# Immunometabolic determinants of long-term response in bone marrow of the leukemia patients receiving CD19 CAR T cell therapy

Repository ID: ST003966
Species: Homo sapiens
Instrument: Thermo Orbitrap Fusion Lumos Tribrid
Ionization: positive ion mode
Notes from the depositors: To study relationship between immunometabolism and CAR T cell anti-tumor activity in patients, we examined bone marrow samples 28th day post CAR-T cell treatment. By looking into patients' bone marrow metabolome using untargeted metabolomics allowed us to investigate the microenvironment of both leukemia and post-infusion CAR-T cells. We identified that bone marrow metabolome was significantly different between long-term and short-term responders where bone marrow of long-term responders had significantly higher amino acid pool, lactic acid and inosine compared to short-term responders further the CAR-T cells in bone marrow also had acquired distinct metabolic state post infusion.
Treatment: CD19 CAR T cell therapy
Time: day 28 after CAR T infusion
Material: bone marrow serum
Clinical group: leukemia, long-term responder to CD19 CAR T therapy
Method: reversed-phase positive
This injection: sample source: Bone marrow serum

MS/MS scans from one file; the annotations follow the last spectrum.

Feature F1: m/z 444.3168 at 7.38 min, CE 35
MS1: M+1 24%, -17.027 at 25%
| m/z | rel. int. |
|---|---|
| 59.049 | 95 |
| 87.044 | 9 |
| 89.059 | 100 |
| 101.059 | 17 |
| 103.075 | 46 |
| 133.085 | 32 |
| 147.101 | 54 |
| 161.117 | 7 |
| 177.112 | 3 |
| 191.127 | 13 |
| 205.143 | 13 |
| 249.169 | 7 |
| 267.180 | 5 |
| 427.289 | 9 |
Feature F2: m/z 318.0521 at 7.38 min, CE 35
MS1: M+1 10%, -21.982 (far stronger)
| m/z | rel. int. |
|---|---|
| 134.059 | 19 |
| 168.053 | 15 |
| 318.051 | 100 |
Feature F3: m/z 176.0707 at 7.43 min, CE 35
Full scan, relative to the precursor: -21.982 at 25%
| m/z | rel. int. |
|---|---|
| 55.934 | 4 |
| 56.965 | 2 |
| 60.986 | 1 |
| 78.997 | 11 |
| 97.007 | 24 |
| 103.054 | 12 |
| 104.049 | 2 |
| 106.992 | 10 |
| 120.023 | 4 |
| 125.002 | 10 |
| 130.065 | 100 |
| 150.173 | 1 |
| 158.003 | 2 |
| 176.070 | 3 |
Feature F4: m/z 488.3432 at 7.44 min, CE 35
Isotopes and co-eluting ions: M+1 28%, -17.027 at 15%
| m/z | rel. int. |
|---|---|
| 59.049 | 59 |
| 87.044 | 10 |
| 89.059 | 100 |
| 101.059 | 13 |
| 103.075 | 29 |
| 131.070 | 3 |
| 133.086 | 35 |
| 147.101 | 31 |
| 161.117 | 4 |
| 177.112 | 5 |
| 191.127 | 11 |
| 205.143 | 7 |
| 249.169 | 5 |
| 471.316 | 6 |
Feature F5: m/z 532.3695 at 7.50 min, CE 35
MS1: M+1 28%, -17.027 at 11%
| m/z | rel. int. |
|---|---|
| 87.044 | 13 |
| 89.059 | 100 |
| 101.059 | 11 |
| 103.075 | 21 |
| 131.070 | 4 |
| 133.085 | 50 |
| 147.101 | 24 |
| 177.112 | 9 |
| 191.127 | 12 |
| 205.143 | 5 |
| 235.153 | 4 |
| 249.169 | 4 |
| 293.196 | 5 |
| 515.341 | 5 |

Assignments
F1 (444.3168): Ion C20H46NO9+, likely [M+NH4]+ of C20H42O9; structure open. Class: Organooxygen compounds. (p = 0.98).
Annotated peaks: 59.049 = C3H7O+; 87.044 = C4H7O2+; 89.059 = C4H9O2+; 101.059 = C5H9O2+; 103.075 = C5H11O2+; 133.085 = C6H13O3+; 147.101 = C7H15O3+; 161.117 = C8H17O3+; 191.127 = C9H19O4+; 205.143 = C10H21O4+; 267.180 = C12H27O6+ (C8H19NO3 lost); 427.289 = C20H43O9+ (NH3 lost)
F2 (318.0521): Acetyl-sulfamethoxazole, CC(=O)Nc1ccc(S(=O)(=O)Nc2cc(C)on2)cc1; C12H13N3O4S, [M+Na]+. No standard was run. This ion alone may not settle the call. (p = 0.90).
Annotated peaks: 134.059 = C8H8NO+ from *c1ccc(NC(C)=O)cc1; 168.053 = C8H7N3Na+ (C4H6O4S lost); 318.051 = C12H13N3NaO4S+ (precursor)
F3 (176.0707): Ion C10H10NO2+, likely [M+H]+ of C10H9NO2; structure open. Class: Indoles and derivatives.
Possible structures for C10H9NO2 [M+H]+ (probability): Indole-3-acetic acid, O=C(O)Cc1c[nH]c2ccccc12: 0.48; none of these: 0.52
Annotated peaks: 103.054 = C8H7+ (C2H3NO2 lost); 130.065 = C9H8N+ (CH2O2 lost); 176.070 = C10H10NO2+ (precursor)
F4 (488.3432): Ion C22H50NO10+, likely [M+NH4]+ of C22H46O10; structure open. Class: Organooxygen compounds. (p = 0.99).
Possible structures for C22H46O10 [M+NH4]+ (probability): CCCOCCOCCOCCOCCOCCOCCOCCOCCOCCOC: 0.28; COCCOCCOCCOCCOCCOCCOCCOCCOCCOC(C)C: 0.11; none of these: 0.61
Annotated peaks: 59.049 = C3H7O+; 87.044 = C4H7O2+; 89.059 = C4H9O2+; 101.059 = C5H9O2+; 103.075 = C5H11O2+; 133.086 = C6H13O3+; 147.101 = C7H15O3+; 161.117 = C8H17O3+; 177.112 = C8H17O4+; 191.127 = C9H19O4+; 205.143 = C10H21O4+; 249.169 = C12H25O5+; 471.316 = C22H47O10+ (NH3 lost)
F5 (532.3695): Ion C24H54NO11+, likely [M+NH4]+ of C24H50O11; structure open. Class: Organooxygen compounds. (p = 0.97).
Possible structures for C24H50O11 [M+NH4]+ (probability): COCCOCCOCCOCCOCCOCCOCCOCCOCCOCCOC(C)C: 0.11; none of these: 0.89
Annotated peaks: 87.044 = C4H7O2+; 89.059 = C4H9O2+; 101.059 = C5H9O2+; 103.075 = C5H11O2+; 131.070 = C6H11O3+; 133.085 = C6H13O3+; 147.101 = C7H15O3+; 177.112 = C8H17O4+; 191.127 = C9H19O4+; 205.143 = C10H21O4+; 515.341 = C24H51O11+ (NH3 lost)
